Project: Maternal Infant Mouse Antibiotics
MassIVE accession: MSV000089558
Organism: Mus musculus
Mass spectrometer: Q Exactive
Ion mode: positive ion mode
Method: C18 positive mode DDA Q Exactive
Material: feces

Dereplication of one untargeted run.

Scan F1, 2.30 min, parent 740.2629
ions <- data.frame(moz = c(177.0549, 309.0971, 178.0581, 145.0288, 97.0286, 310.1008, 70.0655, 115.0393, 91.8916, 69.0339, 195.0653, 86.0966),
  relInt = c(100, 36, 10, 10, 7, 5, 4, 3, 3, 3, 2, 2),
  assignment = c("C10H9O3+", "C15H17O7+", NA, "C9H5O2+", "C5H5O2+", NA, NA, NA, NA, NA, NA, NA))
Result: C30H46NO20+; most likely C30H42O20 as [M+NH4]+. No structure assigned.
Structure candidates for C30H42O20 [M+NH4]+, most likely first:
- COc1cc(C=CC(=O)OCC2OC(OC3C(O)COC(OC4COC(OC5COC(O)C(O)C5O)C(O)C4O)C3O)C(O)C2O)ccc1O (9%)
- COc1cc(C=CC(=O)OCC2OC(OC3C(O)COC(OC4COC(O)C(O)C4O)C3O)C(OC3OCC(O)C(O)C3O)C2O)ccc1O (7%)
- COc1cc(C=CC(=O)OCC2OC(OC3C(OC4OCC(O)C(O)C4O)COC(OC(CO)C(O)C(O)C=O)C3O)C(O)C2O)ccc1O (4%)
- other (80%)

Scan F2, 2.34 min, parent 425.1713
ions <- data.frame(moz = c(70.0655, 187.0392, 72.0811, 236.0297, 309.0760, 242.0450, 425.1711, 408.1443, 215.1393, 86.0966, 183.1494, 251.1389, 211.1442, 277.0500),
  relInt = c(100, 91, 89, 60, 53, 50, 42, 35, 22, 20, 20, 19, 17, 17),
  assignment = c("C4H8N+", "C11H7O3+", "C4H10N+", NA, "C18H13O5+", "C13H8NO4+", "C23H25N2O6+ precursor", "C23H22NO6+ (loss of NH3)", NA, "C5H12N+", NA, "C13H19N2O3+", "C11H19N2O2+", "C17H9O4+"))
Result: Level 4: C23H25N2O6+.

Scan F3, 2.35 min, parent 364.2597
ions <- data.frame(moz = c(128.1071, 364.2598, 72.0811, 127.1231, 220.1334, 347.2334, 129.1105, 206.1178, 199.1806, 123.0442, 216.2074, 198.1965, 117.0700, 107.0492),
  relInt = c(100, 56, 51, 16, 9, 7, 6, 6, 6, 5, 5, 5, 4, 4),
  assignment = c("C7H14NO+", "C20H34N3O3+ precursor", "C4H10N+", "C7H15N2+", "C13H18NO2+", "C20H31N2O3+ (loss of NH3)", NA, "C12H16NO2+", "C11H23N2O+", "C7H7O2+", "C11H26N3O+", "C11H24N3+", "C9H9+", "C7H7O+"))
Result: C20H34N3O3+; most likely C20H33N3O3 as [M+H]+. No structure assigned.

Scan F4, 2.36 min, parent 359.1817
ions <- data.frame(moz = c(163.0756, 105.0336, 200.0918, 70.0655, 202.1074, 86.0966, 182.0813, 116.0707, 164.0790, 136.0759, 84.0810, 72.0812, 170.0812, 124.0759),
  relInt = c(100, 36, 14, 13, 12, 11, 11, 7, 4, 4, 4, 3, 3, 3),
  assignment = c("C10H11O2+", "C7H5O+", "C9H14NO4+", "C4H8N+", "C9H16NO4+", "C5H12N+", "C9H12NO3+", "C5H10NO2+", NA, "C8H10NO+", NA, NA, NA, NA))
Result: Formula C16H26N2O7 ([M+H]+), rings plus double bonds: 5. No structure assigned.

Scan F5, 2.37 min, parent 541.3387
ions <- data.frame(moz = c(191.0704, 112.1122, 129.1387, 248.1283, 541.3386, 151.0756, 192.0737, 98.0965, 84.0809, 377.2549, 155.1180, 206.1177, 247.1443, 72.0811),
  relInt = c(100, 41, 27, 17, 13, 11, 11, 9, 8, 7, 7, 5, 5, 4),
  assignment = c("C11H11O3+", "C7H14N+", "C7H17N2+", "C14H18NO3+", "C30H45N4O5+ precursor", "C9H11O2+", NA, "C6H12N+", "C5H10N+", "C20H33N4O3+", "C8H15N2O+", "C12H16NO2+", "C14H19N2O2+", "C4H10N+"))
Result: C30H45N4O5+; most likely C30H44N4O5 as [M+H]+. No structure assigned.

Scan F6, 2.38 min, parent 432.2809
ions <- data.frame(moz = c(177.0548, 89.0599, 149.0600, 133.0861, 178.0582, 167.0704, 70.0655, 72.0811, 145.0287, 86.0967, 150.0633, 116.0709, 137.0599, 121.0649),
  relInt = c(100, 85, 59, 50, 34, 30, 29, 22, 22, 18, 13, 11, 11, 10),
  assignment = c("C10H9O3+", "C4H9O2+", "C9H9O2+", "C6H13O3+", NA, "C9H11O3+", NA, NA, "C9H5O2+", NA, NA, NA, "C8H9O2+", "C8H9O+"))
Result: Ion formula C18H42NO10+; adduct and structure open.

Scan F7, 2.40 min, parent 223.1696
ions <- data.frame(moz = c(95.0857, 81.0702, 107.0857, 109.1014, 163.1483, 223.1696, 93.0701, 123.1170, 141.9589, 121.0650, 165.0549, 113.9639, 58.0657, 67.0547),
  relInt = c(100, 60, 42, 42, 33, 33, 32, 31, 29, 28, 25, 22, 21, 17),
  assignment = c("C7H11+", "C6H9+", "C8H11+", "C8H13+", "C12H19+ (loss of C2H4O2)", "C14H23O2+ precursor", "C7H9+", "C9H15+", NA, "C8H9O+", NA, NA, NA, "C5H7+"))
Result: Ion formula C14H23O2+; adduct and structure open.
Structure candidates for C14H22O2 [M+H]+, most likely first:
- 14-methyl-1-oxacyclotetradeca-3,5-dien-2-one, CC1CCCCCCCC=CC=CC(=O)O1 (5%)
- 13-ethyl-1-oxacyclotrideca-6,9-dien-2-one, CCC1CCC=CCC=CCCCC(=O)O1 (4%)
- other (91%)

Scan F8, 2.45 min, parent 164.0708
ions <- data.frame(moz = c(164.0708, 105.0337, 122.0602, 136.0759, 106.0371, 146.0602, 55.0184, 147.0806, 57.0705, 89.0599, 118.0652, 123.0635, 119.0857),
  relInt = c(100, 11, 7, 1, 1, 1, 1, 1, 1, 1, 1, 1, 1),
  assignment = c("C9H10NO2+ precursor", "C7H5O+ (loss of C2H5NO)", "C7H8NO+ (loss of C2H2O)", "C8H10NO+ (loss of CO)", NA, "C9H8NO+ (loss of H2O)", "C3H3O+", NA, NA, NA, "C8H8N+ (loss of CH2O2)", NA, NA))
Result: C9H10NO2+; most likely C9H9NO2 as [M+H]+. No structure assigned.

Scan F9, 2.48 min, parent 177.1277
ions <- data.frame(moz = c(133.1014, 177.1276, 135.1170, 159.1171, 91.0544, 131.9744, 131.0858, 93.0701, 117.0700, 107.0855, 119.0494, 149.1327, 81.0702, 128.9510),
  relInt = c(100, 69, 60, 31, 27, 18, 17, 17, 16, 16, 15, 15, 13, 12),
  assignment = c("C10H13+ (loss of C2H4O)", "C12H17O+ precursor", "C10H15+ (loss of C2H2O)", "C12H15+ (loss of H2O)", "C7H7+ (loss of C5H10O)", NA, "C10H11+ (loss of C2H6O)", "C7H9+ (loss of C5H8O)", "C9H9+ (loss of C3H8O)", "C8H11+ (loss of C4H6O)", "C8H7O+ (loss of C4H10)", "C11H17+ (loss of CO)", "C6H9+ (loss of C6H8O)", NA))
Result: Ion formula C12H17O+; adduct and structure open.

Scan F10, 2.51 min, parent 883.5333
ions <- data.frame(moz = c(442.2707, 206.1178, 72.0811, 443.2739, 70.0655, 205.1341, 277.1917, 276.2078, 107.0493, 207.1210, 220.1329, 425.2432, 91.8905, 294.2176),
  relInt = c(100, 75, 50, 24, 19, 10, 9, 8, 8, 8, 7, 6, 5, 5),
  assignment = c("C25H36N3O4+", "C12H16NO2+", "C4H10N+", NA, "C4H8N+", "C12H17N2O+", "C16H25N2O2+", "C16H26N3O+", "C7H7O+", NA, "C13H18NO2+", "C25H33N2O4+", NA, "C16H28N3O2+"))
Result: Ion formula C50H71N6O8+; adduct and structure open.

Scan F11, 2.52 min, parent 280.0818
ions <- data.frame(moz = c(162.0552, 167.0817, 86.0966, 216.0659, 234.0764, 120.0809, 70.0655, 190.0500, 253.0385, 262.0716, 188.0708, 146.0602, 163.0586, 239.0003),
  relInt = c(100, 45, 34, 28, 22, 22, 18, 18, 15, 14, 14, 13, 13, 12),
  assignment = c("C9H8NO2+", NA, NA, "C12H10NO3+ (loss of CH2O2 + H2O)", "C12H12NO4+ (loss of CH2O2)", "C8H10N+", "C4H8N+", "C10H8NO3+ (loss of C3H6O3)", NA, "C13H12NO5+ (loss of H2O)", "C11H10NO2+ (loss of C2H4O4)", "C9H8NO+", NA, NA))
Result: C13H14NO6+; most likely C13H13NO6 as [M+H]+. No structure assigned.

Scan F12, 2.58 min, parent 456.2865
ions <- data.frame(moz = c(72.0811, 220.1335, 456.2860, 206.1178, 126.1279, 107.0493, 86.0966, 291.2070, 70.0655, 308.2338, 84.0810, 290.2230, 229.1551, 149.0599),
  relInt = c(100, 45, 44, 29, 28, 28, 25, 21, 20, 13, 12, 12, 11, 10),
  assignment = c("C4H10N+", "C13H18NO2+", "C26H38N3O4+ precursor", "C12H16NO2+", "C8H16N+", "C7H7O+", "C5H12N+", "C17H27N2O2+", "C4H8N+", "C17H30N3O2+", "C5H10N+", "C17H28N3O+", "C11H21N2O3+", "C9H9O2+"))
Result: Ion formula C26H38N3O4+; adduct and structure open. Class: Phenols.

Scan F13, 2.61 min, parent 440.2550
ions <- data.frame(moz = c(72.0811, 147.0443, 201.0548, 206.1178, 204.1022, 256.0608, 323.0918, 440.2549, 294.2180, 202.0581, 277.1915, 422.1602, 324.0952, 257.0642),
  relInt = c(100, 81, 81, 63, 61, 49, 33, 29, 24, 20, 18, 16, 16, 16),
  assignment = c("C4H10N+", "C9H7O2+", "C12H9O3+", "C12H16NO2+", "C12H14NO2+", "C14H10NO4+", NA, "C25H34N3O4+ precursor", "C16H28N3O2+", NA, "C16H25N2O2+", NA, NA, NA))
Result: C25H34N3O4+; most likely C25H33N3O4 as [M+H]+. No structure assigned.
Structure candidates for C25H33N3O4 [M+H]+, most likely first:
- O=C(C=Cc1ccc(O)cc1)NCCCNCCCCNC(=O)CCc1ccc(O)cc1 (in silico) (9%)
- NCCCCN(CCCNC(=O)C=Cc1ccc(O)cc1)C(=O)CCc1ccc(O)cc1 (in silico) (3%)
- other (88%)

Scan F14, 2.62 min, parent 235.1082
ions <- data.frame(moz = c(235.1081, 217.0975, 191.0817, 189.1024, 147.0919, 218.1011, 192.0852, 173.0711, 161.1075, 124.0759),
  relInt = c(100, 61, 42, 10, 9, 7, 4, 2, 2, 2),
  assignment = c("C12H15N2O3+ precursor", "C12H13N2O2+ (loss of H2O)", "C10H11N2O2+ (loss of C2H4O)", "C11H13N2O+ (loss of CH2O2)", "C9H11N2+ (loss of C3H4O3)", NA, NA, NA, NA, NA))
Result: Ion formula C12H15N2O3+; adduct and structure open.

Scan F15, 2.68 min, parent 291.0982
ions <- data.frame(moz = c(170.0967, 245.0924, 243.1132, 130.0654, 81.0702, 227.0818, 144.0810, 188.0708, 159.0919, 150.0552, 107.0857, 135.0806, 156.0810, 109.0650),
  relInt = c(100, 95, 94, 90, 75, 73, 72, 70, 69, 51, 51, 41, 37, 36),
  assignment = c("C12H12N+", "C13H13N2O3+ (loss of CH2O2)", NA, "C9H8N+", "C6H9+", "C13H11N2O2+ (loss of CH2O2 + H2O)", "C10H10N+", "C11H10NO2+", "C10H11N2+", "C8H8NO2+", "C8H11+", "C9H11O+", "C11H10N+", "C7H9O+"))
Result: C14H15N2O5+; most likely C14H14N2O5 as [M+H]+. No structure assigned.
Structure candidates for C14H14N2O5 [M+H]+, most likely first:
- Malonyltryptophan, O=C(O)CC(=O)NC(Cc1c[nH]c2ccccc12)C(=O)O (11%)
- O=C(CO)C(=O)NC(Cc1c[nH]c2ccccc12)C(=O)O (in silico) (3%)
- other (86%)

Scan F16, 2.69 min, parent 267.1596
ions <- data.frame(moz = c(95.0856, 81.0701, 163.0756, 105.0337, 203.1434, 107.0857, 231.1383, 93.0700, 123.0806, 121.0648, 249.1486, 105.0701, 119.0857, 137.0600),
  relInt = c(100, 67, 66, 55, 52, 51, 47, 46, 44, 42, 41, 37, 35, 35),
  assignment = c("C7H11+", "C6H9+", "C10H11O2+", "C7H5O+", "C14H19O+ (loss of CH2O2 + H2O)", "C8H11+", "C15H19O2+ (loss of 2 H2O)", "C7H9+", "C8H11O+", "C8H9O+", "C15H21O3+ (loss of H2O)", "C8H9+", "C9H11+", "C8H9O2+"))
Result: C15H23O4+; most likely C15H22O4 as [M+H]+. No structure assigned.

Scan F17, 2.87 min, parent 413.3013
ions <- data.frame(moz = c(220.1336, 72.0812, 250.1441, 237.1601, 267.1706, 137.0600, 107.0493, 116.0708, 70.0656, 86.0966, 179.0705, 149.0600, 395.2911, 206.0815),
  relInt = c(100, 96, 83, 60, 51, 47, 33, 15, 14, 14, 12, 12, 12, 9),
  assignment = c("C13H18NO2+", "C4H10N+", NA, "C13H21N2O2+", "C14H23N2O3+", "C8H9O2+", "C7H7O+", "C5H10NO2+", "C4H8N+", "C5H12N+", "C10H11O3+", "C9H9O2+", "C22H39N2O4+ (loss of H2O)", "C11H12NO3+"))
Result: Ion formula probably C22H41N2O5+.

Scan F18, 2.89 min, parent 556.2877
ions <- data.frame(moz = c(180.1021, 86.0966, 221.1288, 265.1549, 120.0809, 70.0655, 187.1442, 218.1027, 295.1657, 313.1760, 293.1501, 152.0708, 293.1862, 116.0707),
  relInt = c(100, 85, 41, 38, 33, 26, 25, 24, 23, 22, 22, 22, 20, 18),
  assignment = c("C10H14NO2+", "C5H12N+", "C12H17N2O2+", "C14H21N2O3+", "C8H10N+", "C4H8N+", "C9H19N2O2+", "C9H16NO5+", "C15H23N2O4+", "C15H25N2O5+", "C15H21N2O4+", "C8H10NO2+", "C16H25N2O3+", "C5H10NO2+"))
Result: C26H42N3O10+; most likely C26H41N3O10 as [M+H]+. No structure assigned. Class: Carboxylic acids and derivatives.
Structure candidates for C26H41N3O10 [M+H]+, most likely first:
- COC(=O)C(Cc1ccccc1)NC(=O)C(CC(C)C)NC(=O)C(NCC(=O)C(O)C(O)C(O)CO)C(C)O (in silico) (17%)
- other (83%)

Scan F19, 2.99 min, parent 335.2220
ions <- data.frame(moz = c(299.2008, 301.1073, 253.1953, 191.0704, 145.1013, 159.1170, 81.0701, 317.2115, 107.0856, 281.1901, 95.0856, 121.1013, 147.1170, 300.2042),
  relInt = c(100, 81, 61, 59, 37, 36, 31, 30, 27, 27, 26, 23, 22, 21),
  assignment = c("C20H27O2+ (loss of 2 H2O)", NA, "C19H25+ (loss of CH6O4)", "C11H11O3+", "C11H13+", "C12H15+", "C6H9+", "C20H29O3+ (loss of H2O)", "C8H11+", "C20H25O+ (loss of 3 H2O)", "C7H11+", NA, "C11H15+", NA))
Result: Ion formula C20H31O4+; adduct and structure open.

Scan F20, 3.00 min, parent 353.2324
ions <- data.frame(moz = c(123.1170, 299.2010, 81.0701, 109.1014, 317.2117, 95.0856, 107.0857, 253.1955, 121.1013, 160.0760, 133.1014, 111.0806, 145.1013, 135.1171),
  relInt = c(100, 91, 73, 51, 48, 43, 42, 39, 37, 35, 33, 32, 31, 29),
  assignment = c("C9H15+", "C20H27O2+ (loss of 3 H2O)", "C6H9+", "C8H13+", "C20H29O3+ (loss of 2 H2O)", "C7H11+", "C8H11+", "C19H25+", NA, NA, "C10H13+", "C7H11O+", "C11H13+", "C10H15+"))
Result: The ion is best explained as C20H33O5+.

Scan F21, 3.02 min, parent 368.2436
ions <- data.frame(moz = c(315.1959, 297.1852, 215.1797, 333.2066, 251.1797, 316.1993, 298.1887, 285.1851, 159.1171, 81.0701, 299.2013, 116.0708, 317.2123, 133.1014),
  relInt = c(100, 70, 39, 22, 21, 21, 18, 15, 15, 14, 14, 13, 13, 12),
  assignment = c("C20H27O3+ (loss of 2 H2O + NH3)", "C20H25O2+ (loss of H9NO3)", "C16H23+", "C20H29O4+ (loss of H2O + NH3)", "C19H23+", NA, NA, "C19H25O2+ (loss of CH9NO3)", "C12H15+", "C6H9+", NA, NA, NA, "C10H13+"))
Result: C20H34NO5+; most likely C20H30O5 as [M+NH4]+. No structure assigned.

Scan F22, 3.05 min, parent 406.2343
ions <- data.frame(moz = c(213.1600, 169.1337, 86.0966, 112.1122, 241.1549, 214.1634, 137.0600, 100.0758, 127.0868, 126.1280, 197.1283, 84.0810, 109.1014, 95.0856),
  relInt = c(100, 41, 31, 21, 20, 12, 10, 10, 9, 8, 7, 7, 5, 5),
  assignment = c("C11H21N2O2+", "C9H17N2O+", "C5H12N+", "C7H14N+", "C12H21N2O3+", NA, "C8H9O2+", "C5H10NO+", "C6H11N2O+", "C8H16N+", "C10H17N2O2+", "C5H10N+", "C8H13+", "C7H11+"))
Result: C21H32N3O5+; most likely C21H31N3O5 as [M+H]+. No structure assigned.

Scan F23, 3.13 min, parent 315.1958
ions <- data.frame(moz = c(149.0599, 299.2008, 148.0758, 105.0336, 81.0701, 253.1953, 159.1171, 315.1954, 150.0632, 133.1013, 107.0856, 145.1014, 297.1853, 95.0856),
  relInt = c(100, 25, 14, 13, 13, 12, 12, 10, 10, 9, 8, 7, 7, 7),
  assignment = c("C9H9O2+", NA, NA, "C7H5O+", "C6H9+", "C19H25+ (loss of CH2O3)", "C12H15+", "C20H27O3+ precursor", NA, "C10H13+", "C8H11+", "C11H13+", "C20H25O2+ (loss of H2O)", "C7H11+"))
Result: Ion formula C20H27O3+; adduct and structure open.

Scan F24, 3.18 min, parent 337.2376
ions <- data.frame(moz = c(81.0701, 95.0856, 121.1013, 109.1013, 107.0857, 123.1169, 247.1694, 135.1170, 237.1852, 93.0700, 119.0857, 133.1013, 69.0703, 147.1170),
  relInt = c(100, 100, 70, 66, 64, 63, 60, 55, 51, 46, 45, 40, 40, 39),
  assignment = c("C6H9+", "C7H11+", NA, "C8H13+", "C8H11+", "C9H15+", "C16H23O2+ (loss of C4H10O2)", "C10H15+", "C15H25O2+", "C7H9+", "C9H11+", "C10H13+", "C5H9+", "C11H15+"))
Result: Ion formula C20H33O4+; adduct and structure open.

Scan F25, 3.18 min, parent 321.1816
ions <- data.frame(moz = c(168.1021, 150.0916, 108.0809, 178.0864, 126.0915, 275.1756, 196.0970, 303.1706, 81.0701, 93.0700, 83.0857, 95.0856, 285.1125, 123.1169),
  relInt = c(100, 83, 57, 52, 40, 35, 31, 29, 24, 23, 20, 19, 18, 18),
  assignment = c("C9H14NO2+", "C9H12NO+", "C7H10N+", "C10H12NO2+", "C7H12NO+", "C16H23N2O2+ (loss of CH2O2)", "C10H14NO3+", "C17H23N2O3+ (loss of H2O)", "C6H9+", "C7H9+", "C6H11+", "C7H11+", NA, "C9H15+"))
Result: C17H25N2O4+; most likely C17H24N2O4 as [M+H]+. No structure assigned.

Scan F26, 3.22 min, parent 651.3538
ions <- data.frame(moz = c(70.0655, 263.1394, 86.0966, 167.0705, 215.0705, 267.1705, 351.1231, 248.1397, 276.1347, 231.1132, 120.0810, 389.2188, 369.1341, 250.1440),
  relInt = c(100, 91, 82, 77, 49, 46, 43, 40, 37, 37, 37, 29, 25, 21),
  assignment = c("C4H8N+", "C14H19N2O3+", "C5H12N+", "C9H11O3+", "C13H11O3+", "C14H23N2O3+", "C21H19O5+", "C13H18N3O2+", "C14H18N3O3+", "C13H15N2O2+", "C8H10N+", "C20H29N4O4+", "C21H21O6+", "C14H20NO3+"))
Result: C34H47N6O7+; most likely C34H46N6O7 as [M+H]+. No structure assigned. Class: Polypeptides.

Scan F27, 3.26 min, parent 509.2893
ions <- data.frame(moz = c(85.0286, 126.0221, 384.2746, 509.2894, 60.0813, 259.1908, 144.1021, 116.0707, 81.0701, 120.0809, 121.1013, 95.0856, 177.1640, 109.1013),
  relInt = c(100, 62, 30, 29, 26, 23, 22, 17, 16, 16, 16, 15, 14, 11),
  assignment = c("C4H5O2+", "C2H8NO3S+", "C21H38NO5+", "C23H45N2O8S+ precursor", "C3H10N+", "C14H27O4+", "C7H14NO2+", "C5H10NO2+", "C6H9+", "C8H10N+", NA, "C7H11+", "C13H21+", "C8H13+"))
Result: C23H45N2O8S+; most likely C23H44N2O8S as [M+H]+. No structure assigned.
Structure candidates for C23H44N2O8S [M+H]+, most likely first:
- C[N+](C)(C)CC(CC(=O)[O-])OC(=O)CCCCCCCCCCCCC(=O)NCCS(=O)(=O)O (in silico) (22%)
- other (78%)

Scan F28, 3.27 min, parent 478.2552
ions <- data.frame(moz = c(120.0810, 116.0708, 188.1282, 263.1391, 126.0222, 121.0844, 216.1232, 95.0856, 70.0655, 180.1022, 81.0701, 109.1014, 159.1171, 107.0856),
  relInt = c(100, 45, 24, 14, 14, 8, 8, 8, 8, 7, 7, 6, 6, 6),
  assignment = c("C8H10N+", "C5H10NO2+", "C9H18NO3+", "C14H19N2O3+", NA, NA, "C10H18NO4+", "C7H11+", "C4H8N+", "C10H14NO2+", "C6H9+", "C8H13+", "C12H15+", "C8H11+"))
Result: C24H36N3O7+; most likely C24H35N3O7 as [M+H]+. No structure assigned. Class: Carboxylic acids and derivatives.

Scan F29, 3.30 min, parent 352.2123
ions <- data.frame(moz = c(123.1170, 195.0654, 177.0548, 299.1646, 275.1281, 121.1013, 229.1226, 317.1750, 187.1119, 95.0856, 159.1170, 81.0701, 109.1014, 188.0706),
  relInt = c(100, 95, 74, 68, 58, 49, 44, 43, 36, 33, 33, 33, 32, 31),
  assignment = c("C9H15+", "C10H11O4+", "C10H9O3+", "C19H23O3+ (loss of 2 H2O + NH3)", "C16H19O4+ (loss of C3H11NO)", NA, NA, "C19H25O4+ (loss of H2O + NH3)", "C13H15O+", "C7H11+", "C12H15+", "C6H9+", "C8H13+", "C11H10NO2+"))
Result: Ion formula C19H30NO5+; adduct and structure open.

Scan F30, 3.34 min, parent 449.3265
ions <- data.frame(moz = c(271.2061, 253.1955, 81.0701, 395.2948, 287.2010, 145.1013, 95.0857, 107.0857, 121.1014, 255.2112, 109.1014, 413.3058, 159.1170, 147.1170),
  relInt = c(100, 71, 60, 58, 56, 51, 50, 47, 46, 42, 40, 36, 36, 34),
  assignment = c("C19H27O+", NA, "C6H9+", "C27H39O2+ (loss of 3 H2O)", "C19H27O2+", "C11H13+", "C7H11+", "C8H11+", NA, "C19H27+", "C8H13+", "C27H41O3+ (loss of 2 H2O)", "C12H15+", "C11H15+"))
Result: The ion is best explained as C27H45O5+.
